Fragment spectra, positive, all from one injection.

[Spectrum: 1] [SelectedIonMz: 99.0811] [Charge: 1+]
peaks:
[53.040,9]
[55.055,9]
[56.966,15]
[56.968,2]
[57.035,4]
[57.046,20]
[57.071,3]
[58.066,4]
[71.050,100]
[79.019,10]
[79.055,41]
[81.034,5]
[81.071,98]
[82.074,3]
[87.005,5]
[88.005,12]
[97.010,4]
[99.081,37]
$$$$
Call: Composition C6H11O+; not identified further. Estimated probability 0.92. Retention time: 15.7 min.
Peaks:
53.040: C4H5+
55.055: C4H7+
57.035: C3H5O+
71.050: C4H7O+
81.071: C6H9+
99.081: precursor

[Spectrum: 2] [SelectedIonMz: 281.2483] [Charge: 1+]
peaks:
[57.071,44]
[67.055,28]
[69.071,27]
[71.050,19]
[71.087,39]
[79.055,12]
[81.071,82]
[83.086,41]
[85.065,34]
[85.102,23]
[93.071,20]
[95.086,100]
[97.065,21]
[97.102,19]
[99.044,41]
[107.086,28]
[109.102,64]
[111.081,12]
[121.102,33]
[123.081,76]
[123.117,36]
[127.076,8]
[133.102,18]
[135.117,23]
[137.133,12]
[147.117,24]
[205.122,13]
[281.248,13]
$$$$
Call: Composition C18H33O2+; not identified further. Estimated probability 1.00. Retention time: 15.7 min.
Peaks:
57.071: C4H9+
67.055: C5H7+
69.071: C5H9+
71.050: C4H7O+
71.087: C5H11+
79.055: C6H7+
81.071: C6H9+
83.086: C6H11+
85.065: C5H9O+
85.102: C6H13+
93.071: C7H9+
95.086: C7H11+
97.065: C6H9O+
97.102: C7H13+
99.044: C5H7O2+
107.086: C8H11+
109.102: C8H13+
111.081: C7H11O+
121.102: C9H13+
123.117: C9H15+
127.076: C7H11O2+
133.102: C10H13+
135.117: C10H15+
137.133: C10H17+
147.117: C11H15+
281.248: precursor

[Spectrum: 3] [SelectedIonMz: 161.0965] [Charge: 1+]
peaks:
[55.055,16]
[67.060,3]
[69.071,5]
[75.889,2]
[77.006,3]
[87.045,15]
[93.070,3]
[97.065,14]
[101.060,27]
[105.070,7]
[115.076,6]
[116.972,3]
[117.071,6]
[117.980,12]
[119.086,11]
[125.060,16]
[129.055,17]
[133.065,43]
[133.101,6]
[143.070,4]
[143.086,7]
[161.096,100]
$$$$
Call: Composition C11H13O+; not identified further. Estimated probability 0.99. Retention time: 15.7 min.
Peaks:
55.055: C4H7+
69.071: C5H9+
93.070: C7H9+
97.065: C6H9O+
105.070: C8H9+
117.071: C9H9+
119.086: C9H11+
133.065: C9H9O+
133.101: C10H13+
143.086: C11H11+
161.096: precursor
Candidates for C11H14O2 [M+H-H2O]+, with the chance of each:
3-(4-ethylphenyl)propanoic Acid, CCc1ccc(CCC(=O)O)cc1 11%
Ethyl 3-phenylpropionate, CCOC(=O)CCc1ccccc1 4%
not listed 85%

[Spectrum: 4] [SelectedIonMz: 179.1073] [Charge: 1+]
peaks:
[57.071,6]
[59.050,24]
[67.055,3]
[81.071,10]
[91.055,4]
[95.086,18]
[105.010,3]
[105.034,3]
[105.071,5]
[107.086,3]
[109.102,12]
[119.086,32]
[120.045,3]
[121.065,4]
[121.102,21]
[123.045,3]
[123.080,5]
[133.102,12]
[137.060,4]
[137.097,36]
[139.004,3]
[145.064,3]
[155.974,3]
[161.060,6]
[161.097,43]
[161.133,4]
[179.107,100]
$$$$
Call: Composition C11H15O2+; not identified further. Estimated probability 1.00. Retention time: 15.7 min.
Peaks:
57.071: C4H9+
59.050: C3H7O+
67.055: C5H7+
81.071: C6H9+
91.055: C7H7+
95.086: C7H11+
105.034: C7H5O+
105.071: C8H9+
107.086: C8H11+
109.102: C8H13+
119.086: C9H11+
121.065: C8H9O+
121.102: C9H13+
123.045: C7H7O2+
133.102: C10H13+
137.060: C8H9O2+
137.097: C9H13O+
161.097: C11H13O+
179.107: precursor

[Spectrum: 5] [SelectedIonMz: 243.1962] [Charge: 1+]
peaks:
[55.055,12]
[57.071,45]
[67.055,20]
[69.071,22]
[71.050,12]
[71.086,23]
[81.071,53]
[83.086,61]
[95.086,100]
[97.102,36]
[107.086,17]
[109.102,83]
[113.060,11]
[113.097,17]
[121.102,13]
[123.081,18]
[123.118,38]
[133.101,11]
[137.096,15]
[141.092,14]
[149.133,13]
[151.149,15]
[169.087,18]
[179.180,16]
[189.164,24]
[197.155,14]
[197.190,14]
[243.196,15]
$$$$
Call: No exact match. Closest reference: 8-hydroxy-8-(3-octyloxiran-2-yl)octanoic acid, CCCCCCCCC1OC1C(O)CCCCCCC(=O)O ([M+H-H2O]+ 297.2424), shifted by -54.0470 (-C4H6). That gives C14H27O3+. The link is tentative. Retention time: 15.7 min.
Peaks:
55.055: C4H7+
57.071: C4H9+
67.055: C5H7+
69.071: C5H9+
71.050: C4H7O+
71.086: C5H11+
81.071: C6H9+
83.086: C6H11+
95.086: C7H11+
97.102: C7H13+
107.086: C8H11+
109.102: C8H13+
121.102: C9H13+
123.118: C9H15+
149.133: C11H17+
151.149: C11H19+
179.180: C13H23+
189.164: C14H21+
197.190: C13H25O+
243.196: precursor

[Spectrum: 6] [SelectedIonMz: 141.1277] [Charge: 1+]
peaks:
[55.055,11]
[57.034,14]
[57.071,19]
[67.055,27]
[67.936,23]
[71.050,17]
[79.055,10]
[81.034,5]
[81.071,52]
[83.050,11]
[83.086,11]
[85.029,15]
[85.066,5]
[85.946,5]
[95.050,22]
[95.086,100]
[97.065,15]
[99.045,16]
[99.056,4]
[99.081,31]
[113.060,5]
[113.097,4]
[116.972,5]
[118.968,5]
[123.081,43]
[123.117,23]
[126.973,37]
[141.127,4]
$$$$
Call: Ion C9H17O+, likely [M+H]+ of C9H16O; structure open. Estimated probability 0.95. Retention time: 15.7 min.
Peaks:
55.055: C4H7+
57.034: C3H5O+
57.071: C4H9+
67.055: C5H7+
71.050: C4H7O+
79.055: C6H7+
81.071: C6H9+
83.050: C5H7O+
83.086: C6H11+
85.066: C5H9O+
95.086: C7H11+
97.065: C6H9O+
99.081: C6H11O+
113.097: C7H13O+
123.117: C9H15+
141.127: precursor

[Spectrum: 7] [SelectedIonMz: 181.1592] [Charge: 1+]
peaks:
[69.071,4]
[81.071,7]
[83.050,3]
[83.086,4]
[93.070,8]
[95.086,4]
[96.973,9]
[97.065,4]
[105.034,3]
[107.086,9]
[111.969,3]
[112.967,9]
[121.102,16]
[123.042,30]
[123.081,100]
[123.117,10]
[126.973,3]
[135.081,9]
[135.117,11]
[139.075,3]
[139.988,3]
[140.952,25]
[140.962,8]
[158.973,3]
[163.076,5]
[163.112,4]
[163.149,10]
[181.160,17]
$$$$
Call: Composition C12H21O+; not identified further. Estimated probability 1.00. Retention time: 15.7 min.
Peaks:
69.071: C5H9+
81.071: C6H9+
93.070: C7H9+
95.086: C7H11+
107.086: C8H11+
121.102: C9H13+
123.117: C9H15+
135.117: C10H15+
163.149: C12H19+
181.160: precursor

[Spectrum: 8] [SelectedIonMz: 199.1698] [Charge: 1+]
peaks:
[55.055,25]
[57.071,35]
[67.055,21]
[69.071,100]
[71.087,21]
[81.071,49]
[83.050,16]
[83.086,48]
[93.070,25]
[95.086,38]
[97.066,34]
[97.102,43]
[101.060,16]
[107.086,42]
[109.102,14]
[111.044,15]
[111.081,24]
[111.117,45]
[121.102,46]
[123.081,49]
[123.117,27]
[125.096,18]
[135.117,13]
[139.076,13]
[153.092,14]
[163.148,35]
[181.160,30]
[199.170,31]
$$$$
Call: Ion C12H23O2+, likely [M+H]+ of C12H22O2; structure open. Estimated probability 0.95. Retention time: 15.7 min.
Peaks:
55.055: C4H7+
57.071: C4H9+
67.055: C5H7+
69.071: C5H9+
71.087: C5H11+
81.071: C6H9+
83.050: C5H7O+
83.086: C6H11+
93.070: C7H9+
95.086: C7H11+
97.066: C6H9O+
97.102: C7H13+
101.060: C5H9O2+
107.086: C8H11+
109.102: C8H13+
111.081: C7H11O+
111.117: C8H15+
121.102: C9H13+
123.117: C9H15+
125.096: C8H13O+
135.117: C10H15+
163.148: C12H19+
181.160: C12H21O+
199.170: precursor
Candidates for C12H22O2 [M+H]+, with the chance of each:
5-Dodecanolide, CCCCCCCC1CCCC(=O)O1 6%
oct-7-enyl 2-methylpropanoate, C=CCCCCCCOC(=O)C(C)C 4%
not listed 90%

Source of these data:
Source given for the study: C57BL/6
Acquired on: Q-Exactive
Study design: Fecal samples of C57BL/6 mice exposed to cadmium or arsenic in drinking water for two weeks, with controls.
Sample: method: nanoLC Q-Exactive positive DDA
Title: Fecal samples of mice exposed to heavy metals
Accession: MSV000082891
